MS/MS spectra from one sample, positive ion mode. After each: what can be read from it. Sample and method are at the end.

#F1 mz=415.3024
115.0365 365 (C3H8NaO3+) / 323.2560 11 / 415.3027 999 (precursor)
-> Ion formula C21H44NaO6+; adduct and structure open. Elutes at 6.4 min.

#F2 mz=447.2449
60.0448 54 (C2H6NO+) / 70.0655 212 (C4H8N+) / 72.0811 167 (C4H10N+) / 84.0442 55 (C4H6NO+) / 84.0808 69 (C5H10N+) / 86.0965 999 (C5H12N+) / 110.0709 51 (C5H8N3+) / 120.0805 57 (C8H10N+) / 129.1024 189 (C6H13N2O+) / 132.1018 103 (C6H14NO2+) / 173.1282 101 (C8H17N2O2+) / 183.1124 63 (C9H15N2O2+) / 201.1231 118 (C9H17N2O3+) / 219.1345 256 (C9H19N2O4+) / 229.1186 115 (C10H17N2O4+) / 403.8432 46
-> Likely formula C19H34N4O8 ([M+H]+, ion C19H35N4O8+). Likely class: Polypeptides. Elutes at 2.4 min.
Chance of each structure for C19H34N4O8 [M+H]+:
  CCC(C)C(NC(=O)C(CO)NC(=O)C(CC(=O)O)NC(=O)C(N)CC(C)C)C(=O)O (in silico) (0.08)
  CC(C)CC(N)C(=O)NC(CC(=O)O)C(=O)NC(CO)C(=O)NC(CC(C)C)C(=O)O (in silico) (0.04)
  not listed (0.88)

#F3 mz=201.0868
60.0448 37 / 72.0810 148 (C4H10N+) / 84.0443 286 (C4H6NO+) / 86.0964 254 (C5H12N+) / 102.0549 999 (C4H8NO2+ loss of C4H5NO2) / 113.0707 63 (C5H9N2O+ loss of C3H4O3) / 113.9636 63 / 119.9366 42 / 128.0697 45 (C6H10NO2+ loss of C2H3NO2) / 131.9745 42 / 135.1113 39 / 155.0818 145 (C7H11N2O2+ loss of CH2O2) / 156.1021 39 / 173.0912 70 (C7H13N2O3+ loss of CO) / 173.1281 44 / 178.9999 70 / 184.0054 49 / 195.8465 37
-> Ion formula C8H13N2O4+; adduct and structure open. Likely class: Carboxylic acids and derivatives. Elutes at 1.1 min.

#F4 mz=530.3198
70.0654 240 (C4H8N+) / 72.0810 999 (C4H10N+) / 84.0807 94 (C5H10N+) / 86.0964 750 (C5H12N+) / 110.0710 65 (C5H8N3+) / 132.1019 124 (C6H14NO2+) / 143.1178 64 (C7H15N2O+) / 171.1123 109 (C8H15N2O2+) / 185.1649 265 (C10H21N2O+) / 201.1229 420 (C9H17N2O3+) / 208.7912 66 / 215.1389 86 (C10H19N2O3+) / 229.1181 402 (C10H17N2O4+) / 229.1543 74 (C11H21N2O3+) / 327.9469 67 / 328.1877 92 / 392.0095 67 / 498.0178 70
-> Likely formula C24H43N5O8 ([M+H]+, ion C24H44N5O8+). Likely class: Carboxylic acids and derivatives. Elutes at 2.9 min.

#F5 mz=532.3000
70.0654 338 (C4H8N+) / 72.0811 139 (C4H10N+) / 74.0602 514 (C3H8NO+) / 84.0443 145 (C4H6NO+) / 86.0964 999 (C5H12N+) / 102.0548 110 (C4H8NO2+) / 129.0657 136 (C5H9N2O2+) / 131.0818 171 (C5H11N2O2+) / 132.1020 149 (C6H14NO2+) / 143.1184 140 (C7H15N2O+) / 159.0765 516 (C6H11N2O3+) / 159.0911 117 (C10H11N2+) / 187.1445 108 (C9H19N2O2+) / 189.1233 419 (C8H17N2O3+) / 197.1286 375 (C10H17N2O2+) / 215.1393 570 (C10H19N2O3+) / 243.1348 123 (C11H19N2O4+) / 290.1721 382
-> Likely formula C23H41N5O9 ([M+H]+, ion C23H42N5O9+). Elutes at 2.8 min.

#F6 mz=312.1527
70.0653 356 (C4H8N+) / 72.0811 264 (C4H10N+) / 84.0443 407 (C4H6NO+) / 84.0809 337 (C5H10N+) / 86.0966 285 (C5H12N+) / 110.0711 322 (C5H8N3+) / 123.0440 111 (C7H7O2+) / 129.1025 129 (C6H13N2O+) / 136.0757 731 (C8H10NO+) / 137.0791 125 / 165.0547 605 (C9H9O3+) / 166.0583 116 / 175.1189 165 / 182.0812 354 (C9H12NO3+) / 183.0851 91 / 211.1054 97 (C8H16N2NaO3+) / 268.1269 136 (C10H19N3NaO4+ loss of C2H4O) / 312.1513 999 (precursor)
-> Ion formula C12H23N3NaO5+; adduct and structure open. This ion alone may not settle the call. Elutes at 0.5 min.

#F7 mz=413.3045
81.0700 222 (C6H9+) / 95.0854 177 (C7H11+) / 97.1011 98 / 107.0855 216 (C8H11+) / 145.1010 311 (C11H13+) / 157.1014 458 (C12H13+) / 159.1163 337 (C12H15+) / 169.1017 96 (C13H13+) / 171.1168 181 (C13H15+) / 183.1165 181 (C14H15+) / 185.1329 159 (C14H17+) / 197.1327 242 (C15H17+) / 199.1477 186 (C15H19+) / 211.1484 232 (C16H19+) / 213.1639 237 (C16H21+) / 225.1633 189 (C17H21+) / 395.2947 613 (C27H39O2+ loss of H2O) / 413.3058 999 (precursor)
-> Level 3: related to the [M+H-H2O]+ ion of 9-acetyl-17-hydroxy-10,14-dimethyl-20-oxahexacyclo[11.9.0.0<2,10>.0<4,9>.0<14, 19>.0<19,21>]docosane, CC(=O)C12CCCCC1CC1C3CC4OC45CC(O)CCC5(C)C3CCC12C, with +C2H4O (+44.0262 Da). That gives C27H41O3+. The scaffold is a hypothesis. Elutes at 5.2 min.

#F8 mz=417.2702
70.0654 460 (C4H8N+) / 72.0811 320 (C4H10N+) / 84.0809 75 (C5H10N+) / 86.0964 999 (C5H12N+) / 110.0710 51 (C5H8N3+) / 113.0705 59 (C5H9N2O+) / 120.0803 54 (C8H10N+) / 129.1020 77 (C6H13N2O+) / 136.0760 63 (C8H10NO+) / 145.0970 66 (C6H13N2O2+) / 173.0913 75 (C7H13N2O3+) / 173.1283 46 (C8H17N2O2+) / 229.1547 342 (C11H21N2O3+) / 231.1723 52 / 253.1529 60 / 268.1633 51 / 351.3776 51 / 380.0470 50
-> Likely formula C19H36N4O6 ([M+H]+, ion C19H37N4O6+). Likely class: Polypeptides. Elutes at 2.8 min.
Chance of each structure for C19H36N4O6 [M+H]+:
  CCC(C)C(NC(=O)C(CC(C)C)NC(=O)C(NC(=O)C(C)N)C(C)O)C(=O)O (in silico) (0.07)
  CCC(C)C(NC(=O)C(NC(=O)C(C)N)C(C)O)C(=O)NC(CC(C)C)C(=O)O (in silico) (0.04)
  CCC(C)C(NC(=O)C(NC(=O)C(NC(=O)C(C)N)C(C)O)C(C)CC)C(=O)O (in silico) (0.03)
  not listed (0.86)

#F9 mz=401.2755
67.9146 33 / 70.0653 196 (C4H8N+) / 72.0810 944 (C4H10N+) / 84.0807 47 (C5H10N+) / 86.0965 999 (C5H12N+) / 114.0085 36 / 120.0811 32 / 129.1021 144 (C6H13N2O+) / 132.1010 58 (C6H14NO2+) / 157.0972 66 (C7H13N2O2+) / 171.1125 158 (C8H15N2O2+) / 185.1649 317 (C10H21N2O+) / 189.1234 59 (C8H17N2O3+) / 213.1600 131 (C11H21N2O2+) / 215.1395 38 / 225.1601 50 (C12H21N2O2+) / 231.1709 42 (C11H23N2O3+) / 272.1390 39
-> Likely formula C19H36N4O5 ([M+H]+, ion C19H37N4O5+). Likely class: Polypeptides. Elutes at 3.0 min.

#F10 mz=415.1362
72.0812 62 / 288.9967 67 / 309.0931 999 (C13H18NaO7+) / 310.0976 66 / 323.1341 61 / 353.3555 77 / 415.1366 565 (precursor)
-> Likely formula C20H24O8 ([M+Na]+, ion C20H24NaO8+). Elutes at 3.6 min.

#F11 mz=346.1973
70.0654 178 (C4H8N+) / 72.0810 999 (C4H10N+) / 84.0809 79 (C5H10N+) / 86.0965 314 (C5H12N+) / 110.0712 63 (C5H8N3+) / 120.0810 44 (C8H10N+) / 129.1021 194 (C6H13N2O+) / 132.1017 71 (C6H14NO2+) / 136.0755 50 (C8H10NO+) / 169.0972 92 (C8H13N2O2+) / 187.1080 254 (C8H15N2O3+) / 201.1239 182 (C9H17N2O3+) / 215.1026 285 (C9H15N2O4+) / 247.1284 190 (C10H19N2O5+ loss of C5H9NO)
-> Likely formula C15H27N3O6 ([M+H]+, ion C15H28N3O6+). Likely class: Polypeptides. Elutes at 2.3 min.
Chance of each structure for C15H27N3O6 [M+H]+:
  Val-Asp-Ile, CCC(C)C(NC(=O)C(CC(=O)O)NC(=O)C(N)C(C)C)C(=O)O (0.09)
  Val-Asp-Leu, CC(C)CC(NC(=O)C(CC(=O)O)NC(=O)C(N)C(C)C)C(=O)O (0.07)
  not listed (0.84)

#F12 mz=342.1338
70.0655 62 (C4H8N+) / 86.0964 63 (C5H12N+) / 107.1111 41 / 130.0867 42 (C6H12NO2+) / 147.0441 163 (C9H7O2+) / 204.0653 58 (C11H10NO3+) / 205.0493 999 (C11H9O4+) / 222.0760 200 (C11H12NO4+) / 223.0604 93 (C11H11O5+) / 325.1077 284 (C19H17O5+ loss of NH3) / 342.1335 712 (precursor)
-> Ion formula C19H20NO5+; adduct and structure open. Likely class: Flavonoids. Elutes at 3.4 min.

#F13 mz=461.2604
70.0655 103 (C4H8N+) / 72.0810 247 (C4H10N+) / 84.0443 62 (C4H6NO+) / 84.0808 116 (C5H10N+) / 86.0964 999 (C5H12N+) / 88.0395 60 (C3H6NO2+) / 102.0546 100 (C4H8NO2+) / 129.1021 224 (C6H13N2O+) / 132.1013 85 (C6H14NO2+) / 136.0753 65 (C8H10NO+) / 159.0908 63 (C10H11N2+) / 173.1285 90 (C8H17N2O2+) / 183.1133 73 (C9H15N2O2+) / 187.1080 78 (C8H15N2O3+) / 201.1231 411 (C9H17N2O3+) / 229.1171 72 / 243.1332 113 (C11H19N2O4+) / 319.8012 66
-> Likely formula C20H36N4O8 ([M+H]+, ion C20H37N4O8+). Elutes at 2.5 min.

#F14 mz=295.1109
75.9313 61 / 85.0107 369 (C4H5S+) / 87.0366 58 / 102.0370 999 (C4H8NS+) / 120.0808 843 (C8H10N+) / 166.0861 544 (C9H12NO2+) / 181.1766 56 / 192.1020 379 (C11H14NO2+) / 206.0627 145 (C11H12NOS+ loss of C3H7NO2) / 249.1068 79 / 295.1124 281 (precursor)
-> Likely formula C14H18N2O3S ([M+H]+, ion C14H19N2O3S+). Elutes at 3.1 min.
Chance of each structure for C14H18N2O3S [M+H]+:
  CC1NC(C(=O)NC(Cc2ccccc2)C(=O)O)CS1 (0.20)
  not listed (0.80)

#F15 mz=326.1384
53.0310 41 / 74.9979 46 / 83.9291 51 / 202.0841 328 / 205.0495 999 (C11H9O4+) / 253.1963 61 / 309.1110 424 (C19H17O4+ loss of NH3) / 310.1149 62 / 326.1385 613 (precursor)
-> Ion formula C19H20NO4+; adduct and structure open. Elutes at 3.9 min.

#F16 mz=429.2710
56.9095 21 / 70.0654 996 (C4H8N+) / 71.0497 25 / 72.0810 160 (C4H10N+) / 84.0809 49 (C5H10N+) / 86.0965 310 (C5H12N+) / 120.0809 33 / 129.1025 62 (C6H13N2O+) / 158.8395 29 / 173.1286 196 (C8H17N2O2+) / 199.1811 31 / 201.1238 45 (C9H17N2O3+) / 228.1337 36 / 229.1548 999 (C11H21N2O3+) / 230.1571 39 / 246.1885 29 / 261.2336 27 / 343.3278 29
-> Likely formula C20H36N4O6 ([M+H]+, ion C20H37N4O6+). Elutes at 2.6 min.
Chance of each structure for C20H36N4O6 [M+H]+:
  CCC(C)C(NC(=O)C1CCCN1C(=O)C(NC(=O)C(N)C(C)O)C(C)C)C(=O)O (in silico) (0.09)
  CC(C)CC(NC(=O)C1CCCN1C(=O)C(NC(=O)C(N)C(C)O)C(C)C)C(=O)O (in silico) (0.03)
  not listed (0.88)

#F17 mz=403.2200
50.9541 47 / 51.0500 41 / 72.0809 109 (C4H10N+) / 76.0160 49 / 86.0965 999 (C5H12N+) / 173.0920 105 (C7H13N2O3+) / 175.1182 81 (C6H15N4O2+) / 201.0862 203 (C8H13N2O4+) / 203.1382 101 (C9H19N2O3+) / 224.7655 65 / 269.1088 67 (C7H17N4O7+)
-> Likely formula C17H30N4O7 ([M+H]+, ion C17H31N4O7+). Elutes at 0.8 min.

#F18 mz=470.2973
70.0653 966 (C4H8N+) / 72.0808 99 (C4H10N+) / 84.0446 161 (C4H6NO+) / 86.0965 999 (C5H12N+) / 101.0708 103 (C4H9N2O+) / 116.0706 405 (C5H10NO2+) / 120.0811 111 (C8H10N+) / 129.0659 93 (C5H9N2O2+) / 129.1022 145 (C6H13N2O+) / 196.1452 257 (C10H18N3O+) / 197.1281 174 (C10H17N2O2+) / 214.1546 353 (C10H20N3O2+) / 224.1397 121 (C11H18N3O2+) / 229.1548 714 (C11H21N2O3+) / 242.1501 327 (C11H20N3O3+) / 337.2247 87 / 338.2061 88 (C17H28N3O4+) / 355.2344 171 (C17H31N4O4+)
-> Likely formula C22H39N5O6 ([M+H]+, ion C22H40N5O6+). Elutes at 3.0 min.
Chance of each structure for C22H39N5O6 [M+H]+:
  Gln-Leu-Leu-Pro, CC(C)CC(NC(=O)C(N)CCC(N)=O)C(=O)NC(CC(C)C)C(=O)N1CCCC1C(=O)O (0.08)
  CCC(C)C(NC(=O)C(N)CCC(N)=O)C(=O)NC(CC(C)C)C(=O)N1CCCC1C(=O)O (in silico) (0.05)
  not listed (0.87)

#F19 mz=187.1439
56.0497 60 (C3H6N+) / 58.0655 66 (C3H8N+) / 70.0654 999 (C4H8N+) / 72.0810 263 (C4H10N+) / 74.0603 191 (C3H8NO+) / 84.0444 72 (C4H6NO+) / 86.0965 237 (C5H12N+) / 87.0555 66 (C3H7N2O+) / 88.0215 245 / 101.0709 284 (C4H9N2O+ loss of C5H10O) / 114.0550 47 (C5H8NO2+ loss of C4H11N) / 142.1226 186 (C8H16NO+ loss of CH3NO) / 143.1179 49 (C7H15N2O+ loss of C2H4O) / 146.0597 105 / 159.1126 69 (C7H15N2O2+ loss of C2H4) / 160.0752 435 / 164.8401 55 / 187.1456 81 (precursor)
-> Ion formula C9H19N2O2+; adduct and structure open. Elutes at 2.6 min.

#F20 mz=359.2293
60.0449 22 / 70.0654 126 (C4H8N+) / 72.0810 999 (C4H10N+) / 84.0806 43 (C5H10N+) / 86.0963 394 (C5H12N+) / 110.0708 24 / 117.1024 75 (C5H13N2O+) / 129.1023 108 (C6H13N2O+) / 132.1018 49 (C6H14NO2+) / 143.1177 82 (C7H15N2O+) / 157.1338 25 / 183.1124 41 (C9H15N2O2+) / 215.1393 28 / 228.1344 127 (C10H18N3O3+) / 231.1706 28 / 242.1493 35 / 243.1331 33 / 304.8864 26
-> Likely formula C16H30N4O5 ([M+H]+, ion C16H31N4O5+). Elutes at 2.3 min.

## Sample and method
Species: Rattus
Instrument: Q Exactive
Preparation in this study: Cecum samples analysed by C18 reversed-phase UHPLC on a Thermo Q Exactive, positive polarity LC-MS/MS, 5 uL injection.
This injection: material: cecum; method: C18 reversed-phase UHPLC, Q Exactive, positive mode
Study: SEED - Rat Cecum
Keywords: SEED, CMI, rat, cecum
